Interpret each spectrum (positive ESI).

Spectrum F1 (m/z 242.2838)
peaks = [(100.1118, 43, "C6H14N+"), (130.1736, 6), (142.1347, 7), (142.1583, 100, "C9H20N+"), (143.1603, 10), (184.2076, 15), (186.2209, 40, "C12H28N+ (C4H8 lost)"), (187.2241, 8), (193.9427, 6), (242.2837, 49, "C16H36N+ precursor")]
Assignment: Ion formula C16H36N+; adduct and structure open. Class: Organonitrogen compounds. Estimated probability 0.99. Elutes at 4.8 min.

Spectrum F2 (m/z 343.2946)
peaks = [(83.0895, 2), (96.0882, 3), (109.1005, 4, "C8H13+"), (183.1747, 14, "C12H23O+"), (195.9397, 2), (201.0656, 2), (240.2318, 100, "C15H30NO+"), (241.2359, 12), (260.9180, 2), (267.9089, 2)]
Assignment: Ion formula C19H39N2O3+; adduct and structure open. Estimated probability 1.00. Elutes at 5.2 min.

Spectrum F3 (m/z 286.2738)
peaks = [(86.0606, 5, "C4H8NO+"), (100.0758, 14, "C5H10NO+"), (101.0781, 2), (104.0717, 2), (201.0533, 5), (226.2539, 2), (268.2634, 100, "C17H34NO+ (H2O lost)"), (269.2662, 27), (270.2767, 4), (286.2737, 17, "C17H36NO2+ precursor")]
Assignment: Ion C17H36NO2+, likely [M+H]+ of C17H35NO2; structure open. Estimated probability 0.90. Elutes at 5.7 min.

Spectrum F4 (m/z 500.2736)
peaks = [(120.9656, 20), (195.0024, 23, "C3H9NaO6P+"), (337.2729, 29), (361.2725, 13, "C21H38NaO3+"), (439.2220, 17, "C21H37NaO6P+ (C2H7NO lost)"), (457.2323, 100, "C21H39NaO7P+ (C2H5N lost)"), (458.2358, 23), (459.2360, 9), (473.1969, 10), (500.2753, 12, "C23H44NNaO7P+ precursor")]
Assignment: Ion C23H44NNaO7P+, likely [M+Na]+ of C23H44NO7P; structure open. Class: Glycerophospholipids. Estimated probability 0.96. Elutes at 6.3 min.

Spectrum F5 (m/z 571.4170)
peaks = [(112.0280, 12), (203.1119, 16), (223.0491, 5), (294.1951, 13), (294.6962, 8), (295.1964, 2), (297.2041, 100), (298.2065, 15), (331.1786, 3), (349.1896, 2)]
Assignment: Ion formula C30H60NaO8+; adduct and structure open. Class: Glycerolipids. Estimated probability 0.98. Elutes at 6.5 min.

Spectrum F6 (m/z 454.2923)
peaks = [(98.9826, 11, "H4O4P+"), (107.0502, 8, "C7H7O+"), (155.0111, 8), (282.2772, 25, "C18H36NO+"), (283.2821, 9), (313.1643, 8), (313.2724, 100, "C19H37O3+"), (314.2751, 10), (315.2765, 8), (452.2229, 8)]
Assignment: lysophosphatidylethanolamine; LPE 16:0; C21H44NO7P; [M+H]+. Branching and the place of the chain on the backbone are not determined. Elutes at 6.5 min.

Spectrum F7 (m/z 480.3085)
peaks = [(95.0857, 10, "C7H11+"), (97.1004, 7, "C7H13+"), (109.1016, 7, "C8H13+"), (135.1170, 12, "C10H15+"), (149.1329, 8, "C11H17+"), (247.2418, 6, "C18H31+"), (265.2507, 7, "C18H33O+"), (308.2935, 6, "C20H38NO+"), (339.2888, 100, "C21H39O3+"), (340.2920, 20)]
Assignment: Fragments are those of a lysophosphatidylethanolamine. Mass fits LPE 18:1, C23H46NO7P, as [M+H]+. Double-bond position and branching are not determined. Elutes at 6.6 min.

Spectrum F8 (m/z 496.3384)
peaks = [(86.0954, 3), (104.1067, 24, "C5H14NO+"), (124.9993, 7, "C2H6O4P+"), (184.0736, 100), (185.0765, 9), (258.1115, 3), (297.2013, 2), (313.2691, 7), (478.3250, 7, "C24H49NO6P+ (H2O lost)"), (496.3382, 12, "C24H51NO7P+ precursor")]
Assignment: LPC 16:0, C24H50NO7P, [M+H]+; lysophosphatidylcholine by its class-specific fragments. The spectrum gives chain length, not branching or attachment site. Elutes at 6.6 min.

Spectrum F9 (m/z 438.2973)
peaks = [(125.0015, 6), (155.0097, 7, "C3H8O5P+"), (212.9176, 6), (266.2842, 100, "C18H36N+"), (267.2853, 25), (284.2961, 27, "C18H38NO+"), (285.2960, 9), (364.2578, 11, "C18H39NO4P+ (C3H6O2 lost)"), (420.2831, 7, "C21H43NO5P+ (H2O lost)"), (438.2932, 9, "C21H45NO6P+ precursor")]
Assignment: Ion C21H45NO6P+, likely [M+H]+ of C21H44NO6P; structure open. Estimated probability 0.91. Elutes at 6.7 min.

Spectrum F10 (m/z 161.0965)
peaks = [(91.0534, 26, "C7H7+ (C4H6O lost)"), (103.0551, 39, "C8H7+ (C3H6O lost)"), (105.0708, 65, "C8H9+ (C3H4O lost)"), (117.0703, 29, "C9H9+ (C2H4O lost)"), (121.0657, 47, "C8H9O+ (C3H4 lost)"), (128.0611, 35), (131.0486, 65, "C9H7O+ (C2H6 lost)"), (145.0645, 100, "C10H9O+ (CH4 lost)"), (146.0723, 89), (155.0592, 26)]
Assignment: Ion formula C11H13O+; adduct and structure open. Estimated probability 1.00. Elutes at 6.9 min.

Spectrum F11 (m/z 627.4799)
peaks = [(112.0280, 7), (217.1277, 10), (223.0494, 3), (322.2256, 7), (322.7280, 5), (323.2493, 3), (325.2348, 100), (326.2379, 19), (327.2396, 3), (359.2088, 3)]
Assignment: Ion formula C34H68NaO8+; adduct and structure open. Class: Glycerolipids. Estimated probability 0.99. Elutes at 7.3 min.

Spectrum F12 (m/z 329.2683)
peaks = [(81.0708, 50, "C6H9+"), (93.0699, 81, "C7H9+"), (95.0854, 71, "C7H11+"), (121.1010, 100, "C9H13+"), (135.1166, 97, "C10H15+"), (149.1324, 51, "C11H17+"), (219.2114, 52, "C16H27+"), (237.2213, 56, "C16H29O+ (C3H8O3 lost)"), (311.2583, 56, "C19H35O3+ (H2O lost)"), (327.2294, 51)]
Assignment: Ion C19H37O4+, likely [M+H]+ of C19H36O4; structure open. Estimated probability 0.95. Elutes at 7.5 min.

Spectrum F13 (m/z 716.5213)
peaks = [(123.1179, 12, "C9H15+"), (184.0733, 25, "C5H15NO4P+"), (239.2358, 10, "C16H31O+"), (263.2367, 8, "C18H31O+"), (264.2411, 9), (313.2710, 7, "C19H37O3+"), (337.2695, 8), (575.5022, 100, "C37H67O4+"), (576.5051, 40), (577.5095, 9)]
Assignment: Ion formula C39H75NO8P+; adduct and structure open. Class: Glycerophospholipids. Estimated probability 0.99. Elutes at 8.0 min.

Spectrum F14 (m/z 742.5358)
peaks = [(95.0836, 12), (109.1002, 9, "C8H13+"), (135.1154, 8, "C10H15+"), (149.1308, 9, "C11H17+"), (263.2363, 10, "C18H31O+"), (306.2776, 12, "C20H36NO+"), (601.5182, 100, "C39H69O4+"), (602.5211, 48), (603.5303, 31), (604.5388, 8)]
Assignment: PE 36:3, C41H76NO8P, [M+H]+; phosphatidylethanolamine by its class-specific fragments. Only the total of carbons and double bonds is known. Elutes at 8.0 min.

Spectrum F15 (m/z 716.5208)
peaks = [(93.0706, 7, "C7H9+"), (109.1006, 6, "C8H13+"), (135.1141, 5), (184.0734, 19, "C5H15NO4P+"), (239.2376, 15, "C16H31O+"), (263.2389, 9, "C18H31O+"), (306.2834, 6), (575.5020, 100, "C37H67O4+"), (576.5053, 38), (577.5063, 13)]
Assignment: Ion formula C39H75NO8P+; adduct and structure open. Class: Glycerophospholipids. Estimated probability 1.00. Elutes at 8.4 min.

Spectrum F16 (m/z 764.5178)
peaks = [(120.9654, 54), (164.0076, 100, "C2H8NNaO4P+"), (184.0749, 35), (601.5159, 47), (623.5016, 75), (624.5048, 34), (625.5146, 31), (627.5323, 25, "C39H72NaO4+"), (721.4795, 30, "C39H71NaO8P+ (C2H5N lost)"), (764.5169, 48, "C41H76NNaO8P+ precursor")]
Assignment: Ion formula C41H76NNaO8P+; adduct and structure open. Class: Glycerophospholipids. Estimated probability 0.98. Elutes at 8.5 min.

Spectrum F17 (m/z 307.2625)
peaks = [(79.0548, 34, "C6H7+"), (81.0693, 66, "C6H9+"), (93.0686, 55, "C7H9+"), (95.0857, 100, "C7H11+"), (107.0853, 80, "C8H11+"), (109.1006, 42, "C8H13+"), (121.1019, 37, "C9H13+"), (131.0864, 28, "C10H11+"), (135.1158, 29, "C10H15+"), (147.1166, 38, "C11H15+")]
Assignment: Ion formula C20H35O2+; adduct and structure open. Estimated probability 0.99. Elutes at 8.5 min.

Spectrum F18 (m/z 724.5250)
peaks = [(146.9836, 15, "C4H4O4P+"), (184.0709, 18), (203.1807, 18, "C15H23+"), (279.2655, 19, "C19H35O+"), (361.2726, 100, "C23H37O3+"), (362.2760, 29), (364.2616, 27), (542.4875, 42), (583.5059, 14, "C39H67O3+"), (666.4821, 30, "C38H69NO6P+ (C3H6O lost)")]
Assignment: Ion formula C41H75NO7P+; adduct and structure open. Class: Glycerophospholipids. Estimated probability 0.99. Elutes at 8.5 min.

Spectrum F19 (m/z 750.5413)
peaks = [(97.0670, 23), (203.1790, 23, "C15H23+"), (361.2726, 100, "C23H37O3+"), (362.2780, 29), (364.2635, 19), (390.2751, 40), (392.2935, 19), (569.5137, 17), (692.5035, 19, "C40H71NO6P+ (C3H6O lost)"), (694.5144, 17, "C40H73NO6P+ (C3H4O lost)")]
Assignment: Ion formula C43H77NO7P+; adduct and structure open. Class: Glycerophospholipids. Estimated probability 0.96. Elutes at 8.6 min.

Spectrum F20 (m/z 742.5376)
peaks = [(95.0853, 5, "C7H11+"), (109.1016, 6, "C8H13+"), (121.1007, 6, "C9H13+"), (263.2372, 7, "C18H31O+"), (265.2525, 7, "C18H33O+"), (306.2793, 8, "C20H36NO+"), (337.2733, 6, "C21H37O3+"), (601.5192, 100, "C39H69O4+"), (602.5217, 49), (603.5292, 21)]
Assignment: Lipid: PE 36:3 (C41H76NO8P, [M+H]+). Only the total of carbons and double bonds is known. Elutes at 8.9 min.

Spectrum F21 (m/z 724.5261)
peaks = [(105.0689, 16, "C8H9+"), (147.1119, 15), (184.0736, 24), (215.1759, 13), (266.2818, 30, "C18H36N+"), (361.2737, 100, "C23H37O3+"), (362.2761, 16), (364.2599, 38), (542.4871, 15), (666.4755, 28)]
Assignment: Ion formula C41H75NO7P+; adduct and structure open. Class: Glycerophospholipids. Estimated probability 0.99. Elutes at 9.0 min.

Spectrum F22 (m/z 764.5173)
peaks = [(120.9664, 37), (164.0086, 100, "C2H8NNaO4P+"), (184.0731, 48), (601.5185, 37), (623.4982, 68, "C39H68NaO4+"), (624.5080, 25), (625.5157, 28), (627.5309, 27, "C39H72NaO4+"), (721.4759, 26, "C39H71NaO8P+ (C2H5N lost)"), (764.5186, 72, "C41H76NNaO8P+ precursor")]
Assignment: Ion formula C41H76NNaO8P+; adduct and structure open. Class: Glycerophospholipids. Estimated probability 0.98. Elutes at 9.1 min.

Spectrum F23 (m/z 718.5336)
peaks = [(95.0848, 24, "C7H11+"), (137.1326, 15, "C10H17+"), (147.1165, 15, "C11H15+"), (184.0739, 67), (263.2382, 16, "C18H31O+"), (265.2499, 22, "C18H33O+"), (575.5046, 62, "C37H67O4+"), (576.5046, 37), (577.5156, 100, "C37H69O4+"), (578.5209, 42)]
Assignment: Ion formula C39H77NO8P+; adduct and structure open. Class: Glycerophospholipids. Estimated probability 0.99. Elutes at 9.2 min.

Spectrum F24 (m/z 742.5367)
peaks = [(95.0849, 10, "C7H11+"), (97.1003, 10, "C7H13+"), (135.1162, 12, "C10H15+"), (247.2414, 10, "C18H31+"), (265.2523, 17, "C18H33O+"), (599.5049, 10, "C39H67O4+"), (601.5176, 100, "C39H69O4+"), (602.5188, 60), (603.5314, 72), (604.5366, 27)]
Assignment: Ion formula C41H77NO8P+; adduct and structure open. Class: Glycerophospholipids. Estimated probability 0.99. Elutes at 9.4 min.

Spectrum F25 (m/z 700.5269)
peaks = [(95.0868, 9, "C7H11+"), (184.0742, 77), (266.2839, 11, "C18H36N+"), (279.2680, 21, "C19H35O+"), (337.2754, 100, "C21H37O3+"), (338.2783, 24), (340.2946, 10), (364.2614, 25), (438.2980, 9, "C21H45NO6P+"), (559.5153, 12)]
Assignment: Ion formula C39H75NO7P+; adduct and structure open. Class: Glycerophospholipids. Estimated probability 0.98. Elutes at 9.5 min.

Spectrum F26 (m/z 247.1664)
peaks = [(67.9250, 9), (107.0626, 18), (107.9371, 11), (124.0876, 100, "C6H10N3+"), (134.0737, 10), (148.0874, 27, "C8H10N3+ (C4H9N3 lost)"), (149.0865, 12), (165.1120, 25, "C8H13N4+ (C4H6N2 lost)"), (190.1016, 8), (228.2297, 15)]
Assignment: Ion formula C12H19N6+; adduct and structure open. Estimated probability 0.94. Elutes at 9.6 min.

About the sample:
Source: Homo sapiens
Mass spectrometer: maXis
Preparation in this study: Breast milk extracted with different solvents; C18 reversed-phase UHPLC, Bruker maXis Impact, positive mode LC-MS/MS.
Run details: material: breast milk; method: C18 RP-UHPLC, positive mode, maXis Impact
Title: Breast Milk metabolomics - Solvent Screen
Tags: Breast Milk
MassIVE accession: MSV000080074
